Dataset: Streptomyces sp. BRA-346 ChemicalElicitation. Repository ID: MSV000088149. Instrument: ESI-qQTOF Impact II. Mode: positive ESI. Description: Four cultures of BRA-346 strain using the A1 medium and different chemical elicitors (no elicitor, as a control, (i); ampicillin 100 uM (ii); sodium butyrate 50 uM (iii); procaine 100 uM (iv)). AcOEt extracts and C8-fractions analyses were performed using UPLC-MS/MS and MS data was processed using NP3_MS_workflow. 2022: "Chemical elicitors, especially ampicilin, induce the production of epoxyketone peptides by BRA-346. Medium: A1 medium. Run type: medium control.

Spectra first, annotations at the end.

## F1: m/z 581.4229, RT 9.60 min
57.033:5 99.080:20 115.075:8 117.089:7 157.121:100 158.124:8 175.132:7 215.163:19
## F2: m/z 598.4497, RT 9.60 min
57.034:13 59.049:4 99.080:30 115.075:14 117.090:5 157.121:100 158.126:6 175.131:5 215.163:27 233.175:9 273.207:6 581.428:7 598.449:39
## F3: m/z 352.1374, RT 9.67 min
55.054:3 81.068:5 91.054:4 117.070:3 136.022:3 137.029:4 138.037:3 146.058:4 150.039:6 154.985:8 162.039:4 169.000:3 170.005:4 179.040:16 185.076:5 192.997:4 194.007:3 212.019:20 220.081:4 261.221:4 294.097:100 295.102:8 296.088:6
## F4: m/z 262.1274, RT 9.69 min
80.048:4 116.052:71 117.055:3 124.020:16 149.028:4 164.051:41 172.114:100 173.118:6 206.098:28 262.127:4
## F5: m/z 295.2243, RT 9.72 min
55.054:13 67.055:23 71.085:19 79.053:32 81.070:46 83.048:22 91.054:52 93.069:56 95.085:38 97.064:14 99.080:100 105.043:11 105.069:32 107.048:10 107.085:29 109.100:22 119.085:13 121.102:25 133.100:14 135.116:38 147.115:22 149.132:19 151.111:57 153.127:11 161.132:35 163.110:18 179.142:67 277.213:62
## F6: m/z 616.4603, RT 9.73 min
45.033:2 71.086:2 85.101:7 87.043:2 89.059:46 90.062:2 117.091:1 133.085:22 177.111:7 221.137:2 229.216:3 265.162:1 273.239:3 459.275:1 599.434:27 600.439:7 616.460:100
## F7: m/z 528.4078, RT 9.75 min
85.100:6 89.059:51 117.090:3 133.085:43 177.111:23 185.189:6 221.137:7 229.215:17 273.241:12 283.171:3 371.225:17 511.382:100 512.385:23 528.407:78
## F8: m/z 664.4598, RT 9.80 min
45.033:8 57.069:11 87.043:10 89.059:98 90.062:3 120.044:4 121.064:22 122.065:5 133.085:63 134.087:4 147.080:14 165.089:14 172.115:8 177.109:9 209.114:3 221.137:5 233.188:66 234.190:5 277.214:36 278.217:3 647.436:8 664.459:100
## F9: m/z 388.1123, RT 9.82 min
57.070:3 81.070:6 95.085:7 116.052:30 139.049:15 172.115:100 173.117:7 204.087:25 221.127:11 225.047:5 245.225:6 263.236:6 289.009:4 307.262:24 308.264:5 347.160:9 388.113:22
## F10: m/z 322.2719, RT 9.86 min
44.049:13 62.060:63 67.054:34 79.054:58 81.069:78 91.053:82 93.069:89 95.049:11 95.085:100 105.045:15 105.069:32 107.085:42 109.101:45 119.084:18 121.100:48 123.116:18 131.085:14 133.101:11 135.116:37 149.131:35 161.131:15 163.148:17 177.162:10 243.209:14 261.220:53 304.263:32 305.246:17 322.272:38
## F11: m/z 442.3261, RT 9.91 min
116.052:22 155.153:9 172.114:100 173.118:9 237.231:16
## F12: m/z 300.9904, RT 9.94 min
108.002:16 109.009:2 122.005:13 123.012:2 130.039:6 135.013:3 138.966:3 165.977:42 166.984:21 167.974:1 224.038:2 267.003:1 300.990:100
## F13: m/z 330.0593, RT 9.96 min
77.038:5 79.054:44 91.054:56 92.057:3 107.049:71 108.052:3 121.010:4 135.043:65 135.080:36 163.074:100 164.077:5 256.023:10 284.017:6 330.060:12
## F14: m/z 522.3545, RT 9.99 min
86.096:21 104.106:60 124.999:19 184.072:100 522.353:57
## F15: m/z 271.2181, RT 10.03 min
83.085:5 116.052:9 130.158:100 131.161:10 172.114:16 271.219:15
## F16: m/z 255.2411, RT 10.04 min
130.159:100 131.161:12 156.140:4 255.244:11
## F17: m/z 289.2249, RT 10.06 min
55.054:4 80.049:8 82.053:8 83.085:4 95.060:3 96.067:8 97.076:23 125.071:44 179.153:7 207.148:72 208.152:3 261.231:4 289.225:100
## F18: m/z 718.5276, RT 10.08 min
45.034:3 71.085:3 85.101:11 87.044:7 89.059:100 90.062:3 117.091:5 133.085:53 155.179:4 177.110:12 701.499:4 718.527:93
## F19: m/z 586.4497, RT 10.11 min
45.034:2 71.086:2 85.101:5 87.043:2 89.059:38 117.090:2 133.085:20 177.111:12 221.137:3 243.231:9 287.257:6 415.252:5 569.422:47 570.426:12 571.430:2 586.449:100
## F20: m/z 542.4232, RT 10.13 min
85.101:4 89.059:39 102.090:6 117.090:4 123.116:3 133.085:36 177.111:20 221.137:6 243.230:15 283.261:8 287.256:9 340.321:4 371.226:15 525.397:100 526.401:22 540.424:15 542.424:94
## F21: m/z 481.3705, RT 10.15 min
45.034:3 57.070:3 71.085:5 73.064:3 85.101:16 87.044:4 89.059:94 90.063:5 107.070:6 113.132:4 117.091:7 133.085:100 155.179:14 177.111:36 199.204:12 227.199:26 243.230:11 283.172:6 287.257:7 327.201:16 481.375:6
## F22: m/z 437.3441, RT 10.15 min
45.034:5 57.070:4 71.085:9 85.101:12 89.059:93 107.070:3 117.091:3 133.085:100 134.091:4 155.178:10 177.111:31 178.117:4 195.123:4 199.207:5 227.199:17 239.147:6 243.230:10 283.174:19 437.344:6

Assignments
F1 (581.4229): Ion formula C30H61O10+; adduct and structure open. Class: Organooxygen compounds.
Annotated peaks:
  57.033 C3H5O+
  99.080 C6H11O+
  115.075 C6H11O2+
  117.089 C6H13O2+
  157.121 C9H17O2+
  175.132 C9H19O3+
  215.163 C12H23O3+
F2 (598.4497): C30H64NO10+; most likely C30H60O10 as [M+NH4]+. No structure assigned.
Annotated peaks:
  57.034 C3H5O+
  99.080 C6H11O+
  115.075 C6H11O2+
  117.090 C6H13O2+
  157.121 C9H17O2+
  175.131 C9H19O3+
  215.163 C12H23O3+
  233.175 C12H25O4+
  598.449 C30H64NO10+ precursor
Candidates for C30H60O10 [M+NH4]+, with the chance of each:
  C=CCOCC(C)OCC(C)OCC(C)OCC(C)OCC(C)OCC(C)OCC(C)OCC(C)OCC(C)O (in silico), p=0.08
  C=CCOC(C)COC(C)COC(C)COC(C)COC(C)COC(C)COC(C)COC(C)COC(C)CO (in silico), p=0.08
  none of these, p=0.84
F3 (352.1374): Unassigned.
F4 (262.1274): Unassigned.
F5 (295.2243): C18H31O3+; most likely C18H30O3 as [M+H]+. No structure assigned.
Annotated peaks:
  55.054 C4H7+
  67.055 C5H7+
  71.085 C5H11+
  79.053 C6H7+
  81.070 C6H9+
  83.048 C5H7O+
  91.054 C7H7+
  93.069 C7H9+
  95.085 C7H11+
  97.064 C6H9O+
  99.080 C6H11O+
  105.069 C8H9+
  107.048 C7H7O+
  107.085 C8H11+
  109.100 C8H13+
  119.085 C9H11+
  133.100 C10H13+
  135.116 C10H15+
  147.115 C11H15+
  149.132 C11H17+
  151.111 C10H15O+
  153.127 C10H17O+
  161.132 C12H17+
  163.110 C11H15O+
  179.142 C12H19O+
  277.213 C18H29O2+ loss of H2O
F6 (616.4603): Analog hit: Polidocanol | CCCCCCCCCCCCOCCOCCOCCOCCOCCOCCOCCOCCOCCO | [M+NH4]+ | delta +15.9949 | +O. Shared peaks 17, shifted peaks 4. Ion C30H66NO11+, neutral C30H62O11. The scaffold is a hypothesis.
Annotated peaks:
  45.033 C2H5O+
  71.086 C5H11+
  85.101 C6H13+
  87.043 C4H7O2+
  89.059 C4H9O2+
  117.091 C6H13O2+
  133.085 C6H13O3+
  177.111 C8H17O4+
  221.137 C10H21O5+
  229.216 C14H29O2+
  265.162 C12H25O6+
  273.239 C16H33O3+
  599.434 C30H63O11+ loss of NH3
  616.460 C30H66NO11+ precursor
F7 (528.4078): C26H58NO9+; most likely C26H54O9 as [M+NH4]+. No structure assigned. Class: Organooxygen compounds.
Annotated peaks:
  85.100 C6H13+
  89.059 C4H9O2+
  133.085 C6H13O3+
  177.111 C8H17O4+
  185.189 C12H25O+
  221.137 C10H21O5+
  229.215 C14H29O2+
  273.241 C16H33O3+
  371.225 C16H35O9+
  511.382 C26H55O9+ loss of NH3
  528.407 C26H58NO9+ precursor
Candidates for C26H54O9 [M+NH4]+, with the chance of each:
  CCCCCCCCCCOCCOCCOCCOCCOCCOCCOCCOCCO, p=0.48
  CC(C)CCCCCCCOCCOCCOCCOCCOCCOCCOCCOCCO, p=0.05
  CCCCCC(CCC)COCCOCCOCCOCCOCCOCCOCCOCCO, p=0.04
  none of these, p=0.43
F8 (664.4598): C34H66NO11+; most likely C34H62O11 as [M+NH4]+. No structure assigned.
Annotated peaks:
  45.033 C2H5O+
  57.069 C4H9+
  87.043 C4H7O2+
  89.059 C4H9O2+
  121.064 C8H9O+
  133.085 C6H13O3+
  147.080 C10H11O+
  165.089 C10H13O2+
  221.137 C10H21O5+
  233.188 C16H25O+
  277.214 C18H29O2+
  647.436 C34H63O11+ loss of NH3
  664.459 C34H66NO11+ precursor
Candidates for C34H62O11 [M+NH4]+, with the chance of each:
  Oxtoxynol-10, CC(C)(C)CC(C)(C)c1ccc(OCCOCCOCCOCCOCCOCCOCCOCCOCCOCCO)cc1, p=0.48
  CCCCCCCCc1ccc(OCCOCCOCCOCCOCCOCCOCCOCCOCCOCCO)cc1, p=0.10
  none of these, p=0.42
F9 (388.1123): Ion C16H20F2N3O4S+; neutral C16H19F2N3O4S, RDBE 8; structure open.
Annotated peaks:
  81.070 C6H9+
  95.085 C7H11+
  116.052 C5H10NS+
  139.049 C6H7N2O2+
  172.115 C9H18NS+
  289.009 C10H7F2N2O4S+ loss of C6H13N
  388.113 C16H20F2N3O4S+ precursor
F10 (322.2719): [M+H]+ of NAE 18:3, C20H35NO2 (rule-based lipid annotation).
Annotated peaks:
  44.049 C2H6N+
  62.060 C2H8NO+
  67.054 C5H7+
  79.054 C6H7+
  81.069 C6H9+
  91.053 C7H7+
  93.069 C7H9+
  95.049 C6H7O+
  95.085 C7H11+
  105.069 C8H9+
  107.085 C8H11+
  109.101 C8H13+
  119.084 C9H11+
  121.100 C9H13+
  123.116 C9H15+
  131.085 C10H11+
  133.101 C10H13+
  135.116 C10H15+
  149.131 C11H17+
  161.131 C12H17+
  163.148 C12H19+
  177.162 C13H21+
  243.209 C18H27+ loss of C2H9NO2
  261.220 C18H29O+ loss of C2H7NO
  304.263 C20H34NO+ loss of H2O
  305.246 C20H33O2+ loss of NH3
  322.272 C20H36NO2+ precursor
F11 (442.3261): No annotation.
F12 (300.9904): C14H9N2S3+; most likely C14H8N2S3 as [M+H]+. No structure assigned. Class: Benzothiazoles.
Annotated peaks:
  122.005 C6H4NS+
  165.977 C7H4NS2+
  300.990 C14H9N2S3+ precursor
Candidates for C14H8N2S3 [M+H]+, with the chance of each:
  2-(1,3-benzothiazol-2-ylsulfanyl)-1,3-benzothiazole, c1ccc2sc(Sc3nc4ccccc4s3)nc2c1, p=0.33
  2-[(2-cyanophenyl)trisulfanyl]benzonitrile, N#Cc1ccccc1SSSc1ccccc1C#N, p=0.06
  none of these, p=0.61
F13 (330.0593): Ion formula C17H16NO2S2+; adduct and structure open. Class: Benzothiazoles.
Annotated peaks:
  77.038 C6H5+
  79.054 C6H7+
  91.054 C7H7+
  107.049 C7H7O+
  121.010 C7H5S+
  135.043 C8H7O2+
  135.080 C9H11O+
  163.074 C10H11O2+
  256.023 C14H10NS2+ loss of C3H6O2
  284.017 C15H10NOS2+ loss of C2H6O
  330.060 C17H16NO2S2+ precursor
F14 (522.3545): lysophosphatidylcholine; LPC 18:1; C26H52NO7P; [M+H]+.
Annotated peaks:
  86.096 C5H12N+
  104.106 C5H14NO+
  124.999 C2H6O4P+
  184.072 C5H15NO4P+
  522.353 C26H53NO7P+ precursor
F15 (271.2181): C15H31N2S+; most likely C15H30N2S as [M+H]+. No structure assigned. Class: Thioureas.
Annotated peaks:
  83.085 C6H11+
  116.052 C5H10NS+
  130.158 C8H20N+
  172.114 C9H18NS+ loss of C6H13N
  271.219 C15H31N2S+ precursor
Candidates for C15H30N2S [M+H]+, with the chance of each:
  1,1-dibutyl-3-cyclohexylthiourea, CCCCN(CCCC)C(=S)NC1CCCCC1, p=0.31
  3-cyclohexyl-1,1-bis(2-methylpropyl)thiourea, CC(C)CN(CC(C)C)C(=S)NC1CCCCC1, p=0.15
  none of these, p=0.54
F16 (255.2411): C15H31N2O+; most likely C15H30N2O as [M+H]+. No structure assigned. Class: Organic carbonic acids and derivatives.
Annotated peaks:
  130.159 C8H20N+
  255.244 C15H31N2O+ precursor
Candidates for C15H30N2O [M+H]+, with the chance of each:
  1,1-dibutyl-3-cyclohexylurea, CCCCN(CCCC)C(=O)NC1CCCCC1, p=0.12
  3-cyclohexyl-1,1-bis(2-methylpropyl)urea, CC(C)CN(CC(C)C)C(=O)NC1CCCCC1, p=0.05
  none of these, p=0.83
F17 (289.2249): C18H29N2O+; most likely C18H28N2O as [M+H]+. No structure assigned.
Annotated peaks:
  55.054 C4H7+
  80.049 C5H6N+
  83.085 C6H11+
  95.060 C5H7N2+
  97.076 C5H9N2+
  125.071 C6H9N2O+
  179.153 C11H19N2+
  207.148 C12H19N2O+ loss of C6H10
  261.231 C17H29N2+ loss of CO
  289.225 C18H29N2O+ precursor
F18 (718.5276): C35H76NO13+; most likely C35H72O13 as [M+NH4]+. No structure assigned. Class: Organooxygen compounds.
Annotated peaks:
  85.101 C6H13+
  87.044 C4H7O2+
  89.059 C4H9O2+
  117.091 C6H13O2+
  133.085 C6H13O3+
  155.179 C11H23+
  177.110 C8H17O4+
  701.499 C35H73O13+ loss of NH3
  718.527 C35H76NO13+ precursor
Candidates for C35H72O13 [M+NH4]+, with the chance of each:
  CCCCCCCCCCCOCCOCCOCCOCCOCCOCCOCCOCCOCCOCCOCCOCCO, p=0.48
  none of these, p=0.52
F19 (586.4497): Level 3: related to the [M+NH4]+ ion of Polidocanol, CCCCCCCCCCCCOCCOCCOCCOCCOCCOCCOCCOCCOCCO, with -CH2 (-14.0157 Da). 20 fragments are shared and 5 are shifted. That gives C29H60O10 ([M+NH4]+). The scaffold is a hypothesis.
Annotated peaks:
  45.034 C2H5O+
  71.086 C5H11+
  85.101 C6H13+
  87.043 C4H7O2+
  89.059 C4H9O2+
  117.090 C6H13O2+
  133.085 C6H13O3+
  177.111 C8H17O4+
  221.137 C10H21O5+
  243.231 C15H31O2+
  287.257 C17H35O3+
  415.252 C18H39O10+
  569.422 C29H61O10+ loss of NH3
  586.449 C29H64NO10+ precursor
F20 (542.4232): C27H60NO9+; most likely C27H56O9 as [M+NH4]+. No structure assigned. Class: Organooxygen compounds.
Annotated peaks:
  85.101 C6H13+
  89.059 C4H9O2+
  133.085 C6H13O3+
  177.111 C8H17O4+
  221.137 C10H21O5+
  243.230 C15H31O2+
  283.261 C18H35O2+
  287.256 C17H35O3+
  371.226 C16H35O9+
  525.397 C27H57O9+ loss of NH3
  542.424 C27H60NO9+ precursor
Candidates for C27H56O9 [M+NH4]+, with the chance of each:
  CCCCCCCCCCCOCCOCCOCCOCCOCCOCCOCCOCCO, p=0.49
  none of these, p=0.51
F21 (481.3705): C25H53O8+; most likely C25H52O8 as [M+H]+. No structure assigned. Class: Organooxygen compounds.
Annotated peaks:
  71.085 C5H11+
  85.101 C6H13+
  87.044 C4H7O2+
  89.059 C4H9O2+
  107.070 C4H11O3+
  113.132 C8H17+
  117.091 C6H13O2+
  133.085 C6H13O3+
  155.179 C11H23+
  177.111 C8H17O4+
  199.204 C13H27O+
  227.199 C14H27O2+
  243.230 C15H31O2+
  283.172 C12H27O7+
  287.257 C17H35O3+
  327.201 C14H31O8+
  481.375 C25H53O8+ precursor
Candidates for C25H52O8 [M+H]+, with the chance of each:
  CCCCCCCCCCCOCCOCCOCCOCCOCCOCCOCCO, p=0.34
  none of these, p=0.66
F22 (437.3441): C23H49O7+; most likely C23H48O7 as [M+H]+. No structure assigned. Class: Organooxygen compounds.
Annotated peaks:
  45.034 C2H5O+
  57.070 C4H9+
  71.085 C5H11+
  85.101 C6H13+
  89.059 C4H9O2+
  133.085 C6H13O3+
  155.178 C11H23+
  177.111 C8H17O4+
  195.123 C8H19O5+
  227.199 C14H27O2+
  239.147 C10H23O6+
  243.230 C15H31O2+
  283.174 C12H27O7+
  437.344 C23H49O7+ precursor
Candidates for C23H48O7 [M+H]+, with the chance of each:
  CCCCCCCCCCCOCCOCCOCCOCCOCCOCCO, p=0.40
  none of these, p=0.60
